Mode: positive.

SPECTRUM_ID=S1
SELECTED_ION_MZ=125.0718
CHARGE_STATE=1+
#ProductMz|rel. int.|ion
42.034|100|C2H4N+ (loss of C4H5NO)
43.036|6|
44.013|12|CH2NO+ (loss of C5H7N)
55.054|8|C4H7+ (loss of C2H2N2O)
58.065|10|C3H8N+ (loss of C3HNO)
59.059|4|C2H7N2+ (loss of C4H2O)
66.033|5|C4H4N+ (loss of C2H5NO)
79.053|9|
83.059|24|C4H7N2+ (loss of C2H2O)
84.045|33|C4H6NO+ (loss of C2H3N)
97.099|5|
107.066|13|
110.034|8|
Result: The ion is C6H9N2O+.

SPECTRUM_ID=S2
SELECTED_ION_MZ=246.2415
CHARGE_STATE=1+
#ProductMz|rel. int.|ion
43.055|7|C3H7+
45.035|7|C2H5O+
55.054|9|C4H7+ (loss of C10H25NO2)
57.070|16|C4H9+ (loss of C10H23NO2)
70.065|9|
71.084|5|C5H11+ (loss of C9H21NO2)
88.076|43|
121.062|5|
124.084|6|
188.140|4|
206.109|7|
246.242|100|precursor
Result: The ion is C14H32NO2+. Likely class: Fatty Acyls.

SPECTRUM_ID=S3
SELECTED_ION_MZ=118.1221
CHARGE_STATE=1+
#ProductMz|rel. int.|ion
44.050|100|C2H6N+ (loss of C4H10O)
45.034|43|C2H5O+ (loss of C4H11N)
46.065|10|C2H8N+ (loss of C4H8O)
58.065|31|C3H8N+ (loss of C3H8O)
59.073|48|
60.045|5|
72.081|66|C4H10N+ (loss of C2H6O)
74.097|34|C4H12N+ (loss of C2H4O)
100.112|34|C6H14N+ (loss of H2O)
118.123|26|precursor
Result: [M+H]+ of N,N-Diethylethanolamine (C6H15NO); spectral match. N(CC)(CC)CCO. (Organic nitrogen compounds > Organonitrogen compounds). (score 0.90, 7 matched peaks).

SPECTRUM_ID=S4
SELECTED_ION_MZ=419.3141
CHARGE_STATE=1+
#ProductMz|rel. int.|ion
43.018|8|
43.054|9|C3H7+
45.045|23|
57.070|90|C4H9+
59.060|10|
71.085|100|C5H11+
85.100|51|C6H13+
87.043|9|
149.023|66|C8H5O3+
208.129|5|
211.130|10|
384.318|7|
Result: [M+H]+ of Bis(3,5,5-trimethylhexyl) phthalate (C26H42O4); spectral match. CC(CCOC(=O)c1ccccc1C(=O)OCCC(C)CC(C)(C)C)CC(C)(C)C Alternative with the same formula: Diisononyl phthalate (CC(C)CCCCCCOC(=O)c1ccccc1C(=O)OCCCCCCC(C)C). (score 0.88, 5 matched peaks).

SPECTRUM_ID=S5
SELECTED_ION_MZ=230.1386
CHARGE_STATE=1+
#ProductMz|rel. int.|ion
42.034|4|C2H4N+ (loss of C10H12N4)
44.050|3|C2H6N+ (loss of C10H10N4)
72.045|1|
82.065|12|C5H8N+ (loss of C7H8N4)
85.101|4|C6H13+ (loss of C6H3N5)
107.063|13|
124.087|12|C6H10N3+ (loss of C6H6N2)
135.079|1|
148.086|22|C8H10N3+ (loss of C4H6N2)
149.083|6|C7H9N4+ (loss of C5H7N)
172.086|3|C10H10N3+ (loss of C2H6N2)
189.111|5|C10H13N4+ (loss of C2H3N)
230.139|100|precursor
Result: The ion is C12H16N5+. Likely class: Diazines.

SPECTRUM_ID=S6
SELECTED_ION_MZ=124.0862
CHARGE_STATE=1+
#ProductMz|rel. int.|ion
42.034|80|C2H4N+ (loss of C4H6N2)
66.034|11|C4H4N+ (loss of C2H6N2)
68.050|4|C4H6N+ (loss of C2H4N2)
77.039|3|
79.054|3|
83.060|51|C4H7N2+ (loss of C2H3N)
107.060|4|C6H7N2+ (loss of NH3)
124.086|100|precursor
Result: The ion is C6H10N3+.

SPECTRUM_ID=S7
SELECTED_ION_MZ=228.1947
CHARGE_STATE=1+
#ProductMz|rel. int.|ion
55.054|28|C4H7+ (loss of C9H19NO2)
67.054|38|C5H7+ (loss of C8H19NO2)
69.031|5|
80.058|13|
81.071|100|C6H9+ (loss of C7H17NO2)
83.087|21|C6H11+ (loss of C7H15NO2)
91.055|14|C7H7+ (loss of C6H19NO2)
95.086|44|C7H11+ (loss of C6H15NO2)
99.078|13|
100.076|14|C5H10NO+ (loss of C8H16O)
105.070|17|C8H9+ (loss of C5H17NO2)
109.100|15|C8H13+ (loss of C5H13NO2)
110.058|12|
111.115|14|
133.099|5|
175.146|18|
Result: The ion is C13H26NO2+.

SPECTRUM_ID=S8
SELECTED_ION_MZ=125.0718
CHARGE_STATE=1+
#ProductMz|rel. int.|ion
41.039|21|C3H5+ (loss of C3H4N2O)
42.034|100|C2H4N+ (loss of C4H5NO)
43.019|19|C2H3O+ (loss of C4H6N2)
43.036|5|
67.018|7|C4H3O+ (loss of C2H6N2)
79.052|8|
84.044|92|C4H6NO+ (loss of C2H3N)
107.061|17|C6H7N2+ (loss of H2O)
108.061|5|
110.082|17|
125.069|24|
Result: The ion is C6H9N2O+.

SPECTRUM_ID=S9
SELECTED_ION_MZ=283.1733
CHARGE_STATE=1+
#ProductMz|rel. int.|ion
45.034|100|C2H5O+
46.037|5|
89.059|47|C4H9O2+ from *CCOCCO
133.085|16|C6H13O3+ from *CCOCCOCCO
177.090|9|
265.134|5|
Result: [M+H]+ of C12H26O7: Hexaethylene glycol, OCCOCCOCCOCCOCCOCCO.
Candidates for C12H26O7 [M+H]+, with the chance of each: 0.96 Hexaethylene glycol, OCCOCCOCCOCCOCCOCCO; 0.04 other

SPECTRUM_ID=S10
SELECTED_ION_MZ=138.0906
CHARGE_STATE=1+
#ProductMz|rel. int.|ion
41.039|8|C3H5+ (loss of C5H7NO)
42.034|2|C2H4N+ (loss of C6H8O)
43.019|8|C2H3O+ (loss of C6H9N)
56.049|2|C3H6N+ (loss of C5H6O)
67.054|7|C5H7+ (loss of C3H5NO)
77.038|5|C6H5+ (loss of C2H7NO)
78.033|2|C5H4N+ (loss of C3H8O)
79.055|3|C6H7+ (loss of C2H5NO)
81.056|2|
82.059|2|
94.064|13|C6H8N+ (loss of C2H4O)
95.073|8|
96.080|7|C6H10N+ (loss of C2H2O)
97.076|8|
105.053|2|
110.098|2|
120.081|3|C8H10N+ (loss of H2O)
121.088|23|
138.091|100|precursor
Result: The ion is C8H12NO+.
Candidates, with the chance of each: 0.14 1-hydroxy-2,3,4-trimethylpyridin-1-ium, Cc1cc[n+](O)c(C)c1C as [M]+; 0.11 1-hydroxy-2,3,6-trimethylpyridin-1-ium, Cc1ccc(C)[n+](O)c1C as [M]+; 0.10 1-hydroxy-2,4,6-trimethylpyridin-1-ium, Cc1cc(C)[n+](O)c(C)c1 as [M]+; 0.09 1-hydroxy-3,4,5-trimethylpyridin-1-ium, Cc1c[n+](O)cc(C)c1C as [M]+; 0.04 2,4,5-trimethyl-1-oxidopyridin-1-ium, Cc1cc(C)[n+]([O-])cc1C as [M+H]+; 0.52 other

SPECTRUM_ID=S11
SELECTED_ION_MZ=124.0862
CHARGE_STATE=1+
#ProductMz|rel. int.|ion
42.034|66|C2H4N+ (loss of C4H6N2)
43.030|5|
44.049|3|C2H6N+ (loss of C4H4N2)
66.034|5|C4H4N+ (loss of C2H6N2)
83.060|56|C4H7N2+ (loss of C2H3N)
107.060|14|C6H7N2+ (loss of NH3)
124.087|100|precursor
Result: The ion is C6H10N3+. May be an in-source fragment.

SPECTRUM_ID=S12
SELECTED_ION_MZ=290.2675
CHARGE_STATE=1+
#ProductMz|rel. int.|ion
43.055|13|C3H7+
56.049|8|C3H6N+
57.070|16|C4H9+
71.086|19|C5H11+
74.060|13|C3H8NO+
86.105|9|
88.078|7|
100.112|5|C6H14N+ (loss of C10H22O3)
118.084|23|
122.080|22|C4H12NO3+ (loss of C12H24)
163.110|5|
172.953|8|
216.981|6|
228.230|5|C14H30NO+ (loss of C2H6O2)
242.247|73|C15H32NO+ (loss of CH4O2)
272.258|13|C16H34NO2+ (loss of H2O)
290.268|100|precursor
Result: The ion is C16H36NO3+.

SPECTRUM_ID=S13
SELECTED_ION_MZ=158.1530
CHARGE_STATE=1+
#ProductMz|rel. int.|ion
41.039|9|C3H5+ (loss of C6H15NO)
46.028|58|CH4NO+ (loss of C8H16)
57.069|39|C4H9+ (loss of C5H11NO)
57.083|5|
81.066|26|
102.090|38|C5H12NO+ (loss of C4H8)
158.154|100|precursor
Result: Likely formula C9H19NO ([M+H]+, ion C9H20NO+).

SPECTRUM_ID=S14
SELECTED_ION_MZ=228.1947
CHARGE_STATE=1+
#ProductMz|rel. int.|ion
41.039|6|C3H5+ (loss of C10H21NO2)
45.017|7|
55.054|23|C4H7+ (loss of C9H19NO2)
57.069|11|C4H9+ (loss of C9H17NO2)
67.055|8|C5H7+ (loss of C8H19NO2)
69.032|6|C4H5O+ (loss of C9H21NO)
71.046|15|
79.054|19|C6H7+ (loss of C7H19NO2)
81.069|33|C6H9+ (loss of C7H17NO2)
83.086|57|C6H11+ (loss of C7H15NO2)
84.087|7|
86.104|8|
91.054|16|C7H7+ (loss of C6H19NO2)
93.068|6|C7H9+ (loss of C6H17NO2)
95.084|100|C7H11+ (loss of C6H15NO2)
97.101|11|C7H13+ (loss of C6H13NO2)
99.043|11|C5H7O2+ (loss of C8H19N)
109.101|49|C8H13+ (loss of C5H13NO2)
119.087|10|C9H11+ (loss of C4H15NO2)
133.099|6|
154.093|12|
175.143|8|
Result: The ion is C13H26NO2+.

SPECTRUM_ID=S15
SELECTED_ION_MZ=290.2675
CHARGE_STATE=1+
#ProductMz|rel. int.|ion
56.050|45|C3H6N+
57.070|16|C4H9+
58.064|19|C3H8N+
60.043|6|C2H6NO+
71.086|19|C5H11+
74.058|14|C3H8NO+
85.101|8|C6H13+
86.058|7|C4H8NO+
88.075|34|C4H10NO+
100.111|16|C6H14N+ (loss of C10H22O3)
106.085|16|C4H12NO2+ (loss of C12H24O)
118.087|11|C5H12NO2+ (loss of C11H24O)
122.082|22|C4H12NO3+ (loss of C12H24)
122.095|16|C8H12N+ (loss of C8H24O3)
123.077|6|
151.146|3|C11H19+ (loss of C5H17NO3)
216.982|4|
219.169|5|
242.209|7|C14H28NO2+ (loss of C2H8O)
242.248|80|C15H32NO+ (loss of CH4O2)
243.250|7|
272.260|33|C16H34NO2+ (loss of H2O)
290.268|100|precursor
Result: The ion is C16H36NO3+. Likely class: Organonitrogen compounds.
Candidates for C16H35NO3 [M+H]+, with the chance of each: 0.52 N,N-bis(2-hydroxyethyl)dodecan-1-amine oxide, CCCCCCCCCCCC[N+]([O-])(CCO)CCO; 0.48 other

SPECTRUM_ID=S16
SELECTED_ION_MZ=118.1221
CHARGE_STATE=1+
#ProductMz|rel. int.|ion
44.050|100|C2H6N+ (loss of C4H10O)
45.034|28|C2H5O+ (loss of C4H11N)
46.065|12|C2H8N+ (loss of C4H8O)
58.066|23|C3H8N+ (loss of C3H8O)
59.073|32|
70.064|4|C4H8N+ (loss of C2H8O)
72.081|45|C4H10N+ (loss of C2H6O)
74.097|25|C4H12N+ (loss of C2H4O)
100.112|38|C6H14N+ (loss of H2O)
118.122|15|precursor
Result: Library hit: N,N-Diethylethanolamine; C6H15NO; [M+H]+; CCN(CC)CCO. (Organic nitrogen compounds / Organonitrogen compounds). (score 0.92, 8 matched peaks).

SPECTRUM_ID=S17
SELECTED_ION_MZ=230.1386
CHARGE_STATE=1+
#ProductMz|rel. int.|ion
42.034|13|C2H4N+ (loss of C10H12N4)
44.051|3|C2H6N+ (loss of C10H10N4)
57.070|3|C4H9+ (loss of C8H7N5)
82.065|16|C5H8N+ (loss of C7H8N4)
83.083|2|
107.060|3|C6H7N2+ (loss of C6H9N3)
121.073|3|
124.086|38|C6H10N3+ (loss of C6H6N2)
148.087|6|C8H10N3+ (loss of C4H6N2)
156.093|2|
189.114|5|C10H13N4+ (loss of C2H3N)
212.236|2|
230.139|100|precursor
Result: The ion is C12H16N5+.

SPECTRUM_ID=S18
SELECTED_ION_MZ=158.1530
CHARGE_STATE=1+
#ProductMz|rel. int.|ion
41.039|100|C3H5+ (loss of C6H15NO)
46.029|35|CH4NO+ (loss of C8H16)
55.054|25|C4H7+ (loss of C5H13NO)
57.070|42|C4H9+ (loss of C5H11NO)
74.060|39|C3H8NO+ (loss of C6H12)
102.091|52|C5H12NO+ (loss of C4H8)
116.105|29|
158.150|32|
Result: Likely formula C9H19NO ([M+H]+, ion C9H20NO+).

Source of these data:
Sample origin: Homo sapiens
Acquired on: 6545 Q-TOF LC/MS
Study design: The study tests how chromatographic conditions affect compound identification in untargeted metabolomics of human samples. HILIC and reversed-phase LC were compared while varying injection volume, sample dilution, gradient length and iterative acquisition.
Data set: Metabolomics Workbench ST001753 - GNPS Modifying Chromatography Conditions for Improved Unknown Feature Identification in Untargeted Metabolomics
Keywords: GNPS
